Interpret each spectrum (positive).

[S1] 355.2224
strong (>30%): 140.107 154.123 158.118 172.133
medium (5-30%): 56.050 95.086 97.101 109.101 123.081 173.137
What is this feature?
Tentative composition C18H31N2O5+. (p = 0.79). Retention 2.4 min.
Fragment ions: m/z 56.050 C3H6N+ | m/z 95.086 C7H11+ | m/z 97.101 C7H13+ | m/z 109.101 C8H13+ | m/z 123.081 C8H11O+ | m/z 140.107 C8H14NO+ | m/z 154.123 C9H16NO+ | m/z 158.118 C8H16NO2+ | m/z 172.133 C9H18NO2+

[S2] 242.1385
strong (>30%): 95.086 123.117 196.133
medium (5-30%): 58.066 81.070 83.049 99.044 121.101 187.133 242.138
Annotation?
Tentative composition C12H20NO4+. (p = 0.65). Retention 2.5 min.
Fragment ions: m/z 58.066 C3H8N+ | m/z 81.070 C6H9+ | m/z 83.049 C5H7O+ | m/z 95.086 C7H11+ | m/z 99.044 C5H7O2+ | m/z 121.101 C9H13+ | m/z 123.117 C9H15+ | m/z 187.133 C10H19O3+ | m/z 196.133 C11H18NO2+ | m/z 242.138 precursor

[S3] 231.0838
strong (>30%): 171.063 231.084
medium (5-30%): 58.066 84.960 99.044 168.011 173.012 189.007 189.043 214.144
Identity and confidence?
C8H16NaO6+; most likely C8H16O6 as [M+Na]+. No structure assigned. (p = 0.94). Retention 0.5 min.
Fragment ions: m/z 99.044 C5H7O2+ | m/z 171.063 C6H12NaO4+ | m/z 231.084 precursor

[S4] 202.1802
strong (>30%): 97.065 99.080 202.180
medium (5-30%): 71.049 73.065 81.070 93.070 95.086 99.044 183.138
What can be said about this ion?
The ion is C11H24NO2+. (p = 1.00). Retention 1.8 min.
Fragment ions: m/z 71.049 C4H7O+ | m/z 73.065 C4H9O+ | m/z 81.070 C6H9+ | m/z 93.070 C7H9+ | m/z 95.086 C7H11+ | m/z 97.065 C6H9O+ | m/z 99.044 C5H7O2+ | m/z 99.080 C6H11O+ | m/z 202.180 precursor

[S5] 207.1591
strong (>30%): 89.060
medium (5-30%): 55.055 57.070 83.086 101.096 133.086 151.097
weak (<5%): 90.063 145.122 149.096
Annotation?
The ion is C10H23O4+. (p = 1.00). Retention 2.4 min.
Fragment ions: m/z 55.055 C4H7+ | m/z 57.070 C4H9+ | m/z 83.086 C6H11+ | m/z 89.060 C4H9O2+ | m/z 101.096 C6H13O+ | m/z 133.086 C6H13O3+ | m/z 151.097 C6H15O4+

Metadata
Sample origin: Homo sapiens
MS platform: Q Exactive
Sample metadata: material: feces; time: day 6; method: C18 reverse phase, positive ESI, Q Exactive; extract: ethanol-water (9:1)
Accession: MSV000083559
